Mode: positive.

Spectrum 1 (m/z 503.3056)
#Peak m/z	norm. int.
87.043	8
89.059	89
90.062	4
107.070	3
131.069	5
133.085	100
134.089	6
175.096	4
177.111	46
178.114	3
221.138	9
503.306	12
Neutral formula C22H46O12 ([M+H]+); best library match undecaethylene glycol, SMILES OCCOCCOCCOCCOCCOCCOCCOCCOCCOCCOCCO. Compound class: Organooxygen compounds. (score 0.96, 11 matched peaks). Retention 2.6 min.
Peak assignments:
87.043: C4H7O2+
89.059: C4H9O2+ (piece *CCOCCO)
107.070: C4H11O3+ (piece *OCCOCCO)
131.069: C6H11O3+
133.085: C6H13O3+ (piece *CCOCCOCCO)
175.096: C8H15O4+
177.111: C8H17O4+ (piece *CCOCCOCCOCCO)
221.138: C10H21O5+ (piece *CCOCCOCCOCCOCCO)
503.306: C22H47O12+ (precursor)

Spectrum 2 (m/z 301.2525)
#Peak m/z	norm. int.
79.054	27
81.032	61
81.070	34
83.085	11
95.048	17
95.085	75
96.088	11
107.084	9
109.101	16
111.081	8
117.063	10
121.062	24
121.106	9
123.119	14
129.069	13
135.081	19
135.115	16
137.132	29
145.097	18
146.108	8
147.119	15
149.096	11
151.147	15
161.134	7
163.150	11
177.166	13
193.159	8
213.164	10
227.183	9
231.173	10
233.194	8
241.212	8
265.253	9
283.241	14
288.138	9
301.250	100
Composition C21H33O+; not identified further. Retention 4.3 min.
Peak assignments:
79.054: C6H7+
81.032: C5H5O+
81.070: C6H9+
83.085: C6H11+
95.048: C6H7O+
95.085: C7H11+
107.084: C8H11+
109.101: C8H13+
129.069: C10H9+
135.081: C9H11O+
135.115: C10H15+
137.132: C10H17+
146.108: C11H14+•
149.096: C10H13O+
151.147: C11H19+
231.173: C16H23O+ loss of C5H10
283.241: C21H31+ loss of H2O
301.250: C21H33O+ (precursor)
Chance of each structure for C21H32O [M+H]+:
Allylestrenol, C=CCC1(O)CCC2C3CCC4=CCCCC4C3CCC21C 0.33
CCC1(O)CCC2C3CC=C4C=CCCC4(C)C3CCC21C 0.14
CC1CC2=CCC3C4CCC(=O)C4(C)CCC3C2(C)CC1C 0.07
something else 0.46

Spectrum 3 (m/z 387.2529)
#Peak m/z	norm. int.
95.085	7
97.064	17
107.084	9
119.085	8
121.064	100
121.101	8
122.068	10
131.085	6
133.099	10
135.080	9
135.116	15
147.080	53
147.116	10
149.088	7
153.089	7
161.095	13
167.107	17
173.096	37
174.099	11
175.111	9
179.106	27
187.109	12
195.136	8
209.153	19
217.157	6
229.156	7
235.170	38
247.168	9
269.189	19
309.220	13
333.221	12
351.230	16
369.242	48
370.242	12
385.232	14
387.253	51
Likely formula C24H34O4 ([M+H]+, ion C24H35O4+). Class: Steroids and steroid derivatives. Retention 3.6 min.
Peak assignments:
95.085: C7H11+
97.064: C6H9O+
119.085: C9H11+
121.064: C8H9O+
121.101: C9H13+
131.085: C10H11+
133.099: C10H13+
135.080: C9H11O+
135.116: C10H15+
147.080: C10H11O+
147.116: C11H15+
161.095: C11H13O+
175.111: C12H15O+
179.106: C11H15O2+
195.136: C12H19O2+
217.157: C15H21O+
247.168: C16H23O2+
269.189: C19H25O+
309.220: C22H29O+ loss of C2H6O3
351.230: C24H31O2+ loss of 2 H2O
387.253: C24H35O4+ (precursor)
Chance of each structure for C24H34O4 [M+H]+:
7alpha-Hydroxy-3-oxochola-1,4-dien-24-oic Acid, CC(CCC(=O)O)C1CCC2C3C(O)CC4=CC(=O)C=CC4(C)C3CCC12C 0.18
CC12C=CC(=O)C=C1CCC1C2CCC2(C)C(C(CO)CCC(=O)O)CCC12 0.06
something else 0.76

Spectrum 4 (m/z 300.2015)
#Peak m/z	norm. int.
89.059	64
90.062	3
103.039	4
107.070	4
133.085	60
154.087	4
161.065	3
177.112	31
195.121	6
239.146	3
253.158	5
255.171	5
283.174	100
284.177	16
Hexaethylene glycol, OCCOCCOCCOCCOCCOCCO; C12H26O7, [M+NH4]+. No standard was run. Class: Organooxygen compounds. Retention 2.3 min.
Peak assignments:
89.059: C4H9O2+ (piece *CCOCCO)
103.039: C4H7O3+
133.085: C6H13O3+ (piece *CCOCCOCCO)
195.121: C8H19O5+ (piece *OCCOCCOCCOCCO)
283.174: C12H27O7+ loss of NH3
Chance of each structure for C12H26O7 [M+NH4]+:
Hexaethylene glycol, OCCOCCOCCOCCOCCOCCO 0.92
something else 0.08

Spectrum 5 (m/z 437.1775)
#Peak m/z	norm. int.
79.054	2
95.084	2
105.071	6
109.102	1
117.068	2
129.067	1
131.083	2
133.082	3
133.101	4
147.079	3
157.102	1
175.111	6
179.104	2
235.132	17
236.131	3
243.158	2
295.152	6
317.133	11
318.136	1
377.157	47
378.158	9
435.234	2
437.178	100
Likely formula C20H30O9 ([M+Na]+, ion C20H30NaO9+). Class: Carboxylic acids and derivatives. Retention 3.3 min.
Peak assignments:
95.084: C7H11+
133.101: C10H13+
147.079: C10H11O+
175.111: C12H15O+
235.132: C14H19O3+
243.158: C13H23O4+
295.152: C16H23O5+
377.157: C20H25O7+ loss of H5NaO2
437.178: C20H30NaO9+ (precursor)
Chance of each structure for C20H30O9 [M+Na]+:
C=C(CCOC(C)=O)CC1CC(OC(C)=O)C(OC(C)=O)C(CCOC(C)=O)O1 0.11
CC(=O)OC(C)CC(CC(CC1CC2CC(CC(=O)O2)O1)OC(C)=O)OC(C)=O (in silico) 0.09
CC(=O)OC(C)CC(CC(CC1CC(OC(C)=O)C=CO1)OC(C)=O)OC(C)=O (in silico) 0.05
C=CC(CC(COC(C)=O)OC(C)=O)OC(C=C)CC(COC(C)=O)OC(C)=O 0.04
something else 0.71

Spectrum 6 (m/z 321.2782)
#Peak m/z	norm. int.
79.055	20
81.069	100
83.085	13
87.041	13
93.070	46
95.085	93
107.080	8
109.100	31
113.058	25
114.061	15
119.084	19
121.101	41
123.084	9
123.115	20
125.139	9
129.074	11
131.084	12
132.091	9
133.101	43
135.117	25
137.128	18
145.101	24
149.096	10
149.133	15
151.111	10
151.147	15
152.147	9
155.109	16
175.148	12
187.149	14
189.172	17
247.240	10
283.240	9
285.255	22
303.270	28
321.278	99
Composition C21H37O2+; not identified further. Retention 4.2 min.
Peak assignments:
79.055: C6H7+
81.069: C6H9+
83.085: C6H11+
95.085: C7H11+
121.101: C9H13+
123.115: C9H15+
131.084: C10H11+
133.101: C10H13+
145.101: C11H13+
151.111: C10H15O+
151.147: C11H19+
247.240: C18H31+ loss of C3H6O2
285.255: C21H33+ loss of 2 H2O
321.278: C21H37O2+ (precursor)

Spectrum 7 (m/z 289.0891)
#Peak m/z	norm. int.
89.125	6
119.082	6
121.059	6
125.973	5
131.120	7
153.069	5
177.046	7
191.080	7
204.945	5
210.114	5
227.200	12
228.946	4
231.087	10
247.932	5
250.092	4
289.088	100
No annotation. Retention 2.0 min.

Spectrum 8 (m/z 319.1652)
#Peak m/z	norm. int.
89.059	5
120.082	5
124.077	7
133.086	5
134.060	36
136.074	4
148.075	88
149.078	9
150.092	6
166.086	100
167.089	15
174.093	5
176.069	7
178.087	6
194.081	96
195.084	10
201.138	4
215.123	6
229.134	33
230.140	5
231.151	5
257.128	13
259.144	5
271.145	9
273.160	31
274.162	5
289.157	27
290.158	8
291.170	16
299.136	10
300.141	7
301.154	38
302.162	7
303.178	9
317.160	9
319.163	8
Likely formula C17H22N2O4 ([M+H]+, ion C17H23N2O4+). Retention 2.9 min.
Peak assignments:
134.060: C8H8NO+
136.074: C8H10NO+
148.075: C9H10NO+
166.086: C9H12NO2+
194.081: C10H12NO3+
201.138: C13H17N2+

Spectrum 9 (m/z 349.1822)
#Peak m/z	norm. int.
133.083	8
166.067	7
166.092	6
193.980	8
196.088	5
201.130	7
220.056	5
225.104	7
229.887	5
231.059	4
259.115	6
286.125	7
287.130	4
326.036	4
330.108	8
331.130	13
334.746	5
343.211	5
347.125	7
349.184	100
No confident match or formula. Retention 1.7 min.

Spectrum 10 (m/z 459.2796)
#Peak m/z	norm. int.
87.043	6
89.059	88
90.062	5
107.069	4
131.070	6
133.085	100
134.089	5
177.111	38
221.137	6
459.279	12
C20H42O11, [M+H]+: decaethylene glycol or an isomer (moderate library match). OCCOCCOCCOCCOCCOCCOCCOCCOCCOCCO. Class: Organic oxygen compounds > Organooxygen compounds. Retention 2.4 min.
Peak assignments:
87.043: C4H7O2+
89.059: C4H9O2+
107.069: C4H11O3+
131.070: C6H11O3+
133.085: C6H13O3+
177.111: C8H17O4+
221.137: C10H21O5+
459.279: C20H43O11+ (precursor)

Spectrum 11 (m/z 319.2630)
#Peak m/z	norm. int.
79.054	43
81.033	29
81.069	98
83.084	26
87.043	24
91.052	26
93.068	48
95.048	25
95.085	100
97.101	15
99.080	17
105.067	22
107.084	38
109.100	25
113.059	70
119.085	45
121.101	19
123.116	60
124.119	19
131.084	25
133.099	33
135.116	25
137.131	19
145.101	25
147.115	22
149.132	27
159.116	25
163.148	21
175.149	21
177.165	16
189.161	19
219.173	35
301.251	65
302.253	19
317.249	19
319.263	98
Composition C21H35O2+; not identified further. Retention 4.3 min.
Peak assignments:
79.054: C6H7+
81.033: C5H5O+
81.069: C6H9+
87.043: C4H7O2+
93.068: C7H9+
95.048: C6H7O+
95.085: C7H11+
97.101: C7H13+
99.080: C6H11O+
107.084: C8H11+
109.100: C8H13+
113.059: C6H9O2+
119.085: C9H11+
121.101: C9H13+
123.116: C9H15+
131.084: C10H11+
135.116: C10H15+
137.131: C10H17+
145.101: C11H13+
147.115: C11H15+
149.132: C11H17+
159.116: C12H15+
219.173: C15H23O+
301.251: C21H33O+ loss of H2O
319.263: C21H35O2+ (precursor)

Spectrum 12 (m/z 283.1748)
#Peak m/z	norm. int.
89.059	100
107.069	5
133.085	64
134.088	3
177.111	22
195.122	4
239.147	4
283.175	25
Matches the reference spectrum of Hexaethylene glycol. Formula C12H26O7, ion [M+H]+, structure OCCOCCOCCOCCOCCOCCO. Compound class: Organooxygen compounds. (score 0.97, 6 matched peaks). Retention 2.4 min.
Peak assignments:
89.059: C4H9O2+ (piece *CCOCCO)
133.085: C6H13O3+ (piece *CCOCCOCCO)
177.111: C8H17O4+ (piece *CCOCCOCCOCCO)
195.122: C8H19O5+ (piece *OCCOCCOCCOCCO)
239.147: C10H23O6+ loss of C2H4O
283.175: C12H27O7+ (precursor)

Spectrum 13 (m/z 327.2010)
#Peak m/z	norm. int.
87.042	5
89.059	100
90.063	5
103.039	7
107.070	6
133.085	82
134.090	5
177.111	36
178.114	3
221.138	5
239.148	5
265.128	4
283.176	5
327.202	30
Composition C14H31O8+; not identified further. Class: Organooxygen compounds. May be an in-source fragment. Retention 2.4 min.
Peak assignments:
89.059: C4H9O2+
103.039: C4H7O3+
107.070: C4H11O3+
133.085: C6H13O3+
177.111: C8H17O4+
221.138: C10H21O5+
239.148: C10H23O6+ loss of C4H8O2
327.202: C14H31O8+ (precursor)

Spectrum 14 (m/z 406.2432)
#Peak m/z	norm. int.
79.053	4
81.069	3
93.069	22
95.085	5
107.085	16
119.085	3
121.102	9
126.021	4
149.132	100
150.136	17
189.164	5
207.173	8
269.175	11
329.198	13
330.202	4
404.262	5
Likely formula C19H32O8 ([M+NH4]+, ion C19H36NO8+). Class: Carboxylic acids and derivatives. Retention 4.1 min.
Peak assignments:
93.069: C7H9+
95.085: C7H11+
107.085: C8H11+
149.132: C11H17+
207.173: C14H23O+
269.175: C18H23NO+•

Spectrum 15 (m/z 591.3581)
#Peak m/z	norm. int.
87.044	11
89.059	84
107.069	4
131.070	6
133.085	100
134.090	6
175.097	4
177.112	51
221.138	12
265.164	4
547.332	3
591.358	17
Neutral formula C26H54O14 ([M+H]+); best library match HO-PEG13-OH, SMILES OCCOCCOCCOCCOCCOCCOCCOCCOCCOCCOCCOCCOCCO. Isomers are not excluded. Retention 2.6 min.
Peak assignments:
87.044: C4H7O2+
89.059: C4H9O2+ (piece *CCOCCO)
131.070: C6H11O3+
133.085: C6H13O3+ (piece *CCOCCOCCO)
177.112: C8H17O4+ (piece *CCOCCOCCOCCO)
221.138: C10H21O5+ (piece *CCOCCOCCOCCOCCO)
591.358: C26H55O14+ (precursor)

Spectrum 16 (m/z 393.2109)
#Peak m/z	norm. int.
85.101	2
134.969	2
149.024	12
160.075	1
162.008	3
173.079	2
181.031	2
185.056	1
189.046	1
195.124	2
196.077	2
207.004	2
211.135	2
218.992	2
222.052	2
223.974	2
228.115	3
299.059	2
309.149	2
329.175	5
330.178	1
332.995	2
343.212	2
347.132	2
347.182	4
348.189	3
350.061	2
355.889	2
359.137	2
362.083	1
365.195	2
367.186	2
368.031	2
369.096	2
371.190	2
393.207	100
Not annotated. Retention 1.6 min.

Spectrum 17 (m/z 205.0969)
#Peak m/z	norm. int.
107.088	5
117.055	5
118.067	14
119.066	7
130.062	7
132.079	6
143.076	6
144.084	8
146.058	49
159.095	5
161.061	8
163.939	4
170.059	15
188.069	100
[M+H]+ of Tryptophan (C11H12N2O2); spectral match. NC(Cc1c[nH]c2ccccc12)C(=O)O The isomer O=C(O)CNCc1c[nH]c2ccccc12 fits about as well. Belongs to Organoheterocyclic compounds > Indoles and derivatives. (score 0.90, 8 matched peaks). Retention 1.4 min.
Peak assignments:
132.079: C9H10N+ loss of C2H3NO2
170.059: C11H8NO+ loss of H2O + NH3
188.069: C11H10NO2+ loss of NH3

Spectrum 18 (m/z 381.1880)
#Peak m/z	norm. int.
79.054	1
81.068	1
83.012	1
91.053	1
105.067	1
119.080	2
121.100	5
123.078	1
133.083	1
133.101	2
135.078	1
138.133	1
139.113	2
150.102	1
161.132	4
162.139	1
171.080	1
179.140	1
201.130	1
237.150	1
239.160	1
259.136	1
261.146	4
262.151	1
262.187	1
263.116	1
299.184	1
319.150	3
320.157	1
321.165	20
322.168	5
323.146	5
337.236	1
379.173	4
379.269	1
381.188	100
Likely formula C18H30O7 ([M+Na]+, ion C18H30NaO7+). Retention 3.6 min.
Peak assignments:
79.054: C6H7+
91.053: C7H7+
121.100: C9H13+
133.101: C10H13+
161.132: C12H17+
179.140: C10H20NaO+
239.160: C12H24NaO3+
299.184: C16H27O5+ loss of C2H3NaO2
319.150: C16H24NaO5+ loss of C2H6O2
321.165: C16H26NaO5+ loss of C2H4O2
381.188: C18H30NaO7+ (precursor)
Chance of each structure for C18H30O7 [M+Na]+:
2-[6-(2,4-diacetyloxybutyl)-3-methyloxan-2-yl]ethyl acetate, CC(=O)OCCC(CC1CCC(C)C(CCOC(C)=O)O1)OC(C)=O 0.15
something else 0.85

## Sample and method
Organism or sample type: Homo sapiens
Instrument: maXis
Study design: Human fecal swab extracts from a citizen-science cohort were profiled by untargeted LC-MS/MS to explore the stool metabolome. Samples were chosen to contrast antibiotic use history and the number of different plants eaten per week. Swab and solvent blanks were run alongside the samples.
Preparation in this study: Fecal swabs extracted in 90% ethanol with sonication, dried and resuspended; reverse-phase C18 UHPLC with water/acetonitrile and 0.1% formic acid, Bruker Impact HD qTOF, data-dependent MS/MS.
Extract: 90% ethanol
Material: feces (swab extract)
Study: AMG 500 09202016
Keywords: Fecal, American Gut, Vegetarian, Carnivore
